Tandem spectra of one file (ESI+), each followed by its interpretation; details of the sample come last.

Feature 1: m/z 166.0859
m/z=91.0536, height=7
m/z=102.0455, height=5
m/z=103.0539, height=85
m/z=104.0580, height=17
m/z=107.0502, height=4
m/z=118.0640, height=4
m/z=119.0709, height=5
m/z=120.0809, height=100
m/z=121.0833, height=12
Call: Formula C9H11NO2, ion [M+H]+. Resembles Phenylalanine (NC(Cc1ccccc1)C(=O)O) but not peak for peak; possibly an isomer. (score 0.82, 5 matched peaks). RT 34 s.
Fragment ions: 91.0536 = C7H7+ (C2H5NO2 lost); 103.0539 = C8H7+ (CH5NO2 lost); 107.0502 = C7H7O+ (C2H5NO lost); 118.0640 = C8H8N+ (CH4O2 lost); 120.0809 = C8H10N+ (CH2O2 lost)

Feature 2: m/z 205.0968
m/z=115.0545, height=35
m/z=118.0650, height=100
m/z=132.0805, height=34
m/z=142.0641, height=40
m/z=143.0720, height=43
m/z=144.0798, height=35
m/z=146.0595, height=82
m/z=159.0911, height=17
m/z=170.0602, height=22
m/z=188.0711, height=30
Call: Putatively Tryptophan (C11H12N2O2, [M+H]+): NC(Cc1c[nH]c2ccccc12)C(=O)O A positional isomer or stereoisomer could give the same spectrum. (Organoheterocyclic compounds > Indoles and derivatives). RT 53 s.
Fragment ions: 115.0545 = C9H7+ (C2H6N2O2 lost); 118.0650 = C8H8N+ from *c1c[nH]c2ccccc12; 132.0805 = C9H10N+ from *Cc1c[nH]c2ccccc12; 142.0641 = C10H8N+ (CH5NO2 lost); 144.0798 = C10H10N+ (CH3NO2 lost); 146.0595 = C9H8NO+ (C2H5NO lost); 159.0911 = C10H11N2+ tryptophan immonium; 170.0602 = C11H8NO+ (H2O + NH3 lost); 188.0711 = C11H10NO2+ (NH3 lost)

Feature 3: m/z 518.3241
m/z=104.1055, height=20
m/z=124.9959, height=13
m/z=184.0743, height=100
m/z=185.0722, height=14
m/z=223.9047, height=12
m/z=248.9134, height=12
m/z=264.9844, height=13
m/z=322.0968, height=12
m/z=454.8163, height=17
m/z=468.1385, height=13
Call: Fragments are those of a lysophosphatidylcholine. Mass fits LPC 18:3, C26H48NO7P, as [M+H]+. RT 492 s.
Fragment ions: 104.1055 = C5H14NO+

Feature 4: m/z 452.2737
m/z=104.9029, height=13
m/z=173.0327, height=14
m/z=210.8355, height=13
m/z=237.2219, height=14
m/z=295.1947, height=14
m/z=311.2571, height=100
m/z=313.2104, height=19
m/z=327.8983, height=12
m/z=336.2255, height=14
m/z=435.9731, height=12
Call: [M+H]+ of LPE 16:1, C21H42NO7P (rule-based lipid annotation). Double-bond position and branching are not determined. RT 496 s.
Fragment ions: 237.2219 = C16H29O+; 311.2571 = C19H35O3+ (C2H8NO4P lost); 313.2104 = C14H34O5P+ (C7H9NO2 lost)

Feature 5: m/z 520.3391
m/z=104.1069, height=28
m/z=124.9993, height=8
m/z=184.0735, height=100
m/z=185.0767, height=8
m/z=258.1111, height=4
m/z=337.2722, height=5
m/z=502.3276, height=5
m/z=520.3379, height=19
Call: Fragments are those of a lysophosphatidylcholine. Mass fits LPC 18:2, C26H50NO7P, as [M+H]+. RT 516 s.
Fragment ions: 104.1069 = C5H14NO+; 124.9993 = C2H6O4P+; 184.0735 = C5H15NO4P+; 337.2722 = C21H37O3+ (C5H14NO4P lost); 502.3276 = C26H49NO6P+ (H2O lost); 520.3379 = C26H51NO7P+ precursor

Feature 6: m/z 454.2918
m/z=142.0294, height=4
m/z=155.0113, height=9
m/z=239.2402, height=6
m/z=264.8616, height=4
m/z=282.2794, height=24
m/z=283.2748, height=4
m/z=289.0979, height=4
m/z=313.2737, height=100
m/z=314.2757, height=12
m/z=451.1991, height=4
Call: Fragments are those of a lysophosphatidylethanolamine. Mass fits LPE 16:0, C21H44NO7P, as [M+H]+. RT 526 s.
Fragment ions: 282.2794 = C18H36NO+ (C3H9O6P lost); 313.2737 = C19H37O3+ (C2H8NO4P lost)

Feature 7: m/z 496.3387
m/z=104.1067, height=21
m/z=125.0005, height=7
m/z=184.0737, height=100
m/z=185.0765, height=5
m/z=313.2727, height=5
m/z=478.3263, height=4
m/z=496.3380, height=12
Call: Level 3: LPC 16:0 | C24H50NO7P | [M+H]+. Branching and the place of the chain on the backbone are not determined. RT 531 s.
Fragment ions: 104.1067 = C5H14NO+; 125.0005 = C2H6O4P+; 313.2727 = C19H37O3+ (C5H14NO4P lost); 478.3263 = C24H49NO6P+ (H2O lost); 496.3380 = C24H51NO7P+ precursor

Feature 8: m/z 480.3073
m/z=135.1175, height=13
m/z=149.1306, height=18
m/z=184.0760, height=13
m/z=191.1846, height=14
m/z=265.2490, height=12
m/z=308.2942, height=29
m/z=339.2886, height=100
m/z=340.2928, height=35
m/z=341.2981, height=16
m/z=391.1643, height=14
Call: Ion formula C23H47NO7P+; adduct and structure open. Class: Glycerophospholipids. RT 541 s.
Fragment ions: 135.1175 = C10H15+; 184.0760 = C12H10NO+; 308.2942 = C20H38NO+ (C3H9O6P lost); 339.2886 = C21H39O3+ (C2H8NO4P lost)

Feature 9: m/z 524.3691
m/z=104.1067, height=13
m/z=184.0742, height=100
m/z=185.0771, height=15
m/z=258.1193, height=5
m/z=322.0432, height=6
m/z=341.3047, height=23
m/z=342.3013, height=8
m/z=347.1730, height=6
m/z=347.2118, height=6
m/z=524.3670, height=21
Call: Level 3: LPC 18:0 | C26H54NO7P | [M+H]+. RT 581 s.
Fragment ions: 104.1067 = C5H14NO+; 341.3047 = C21H41O3+ (C5H14NO4P lost); 342.3013 = C20H40NO3+ (C6H15O4P lost); 524.3670 = C26H55NO7P+ precursor

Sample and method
Sample origin: Homo sapiens
Instrument: maXis
This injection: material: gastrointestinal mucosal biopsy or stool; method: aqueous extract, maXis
Title: Human dataset
Tags: Human, Gastrointestinal tract
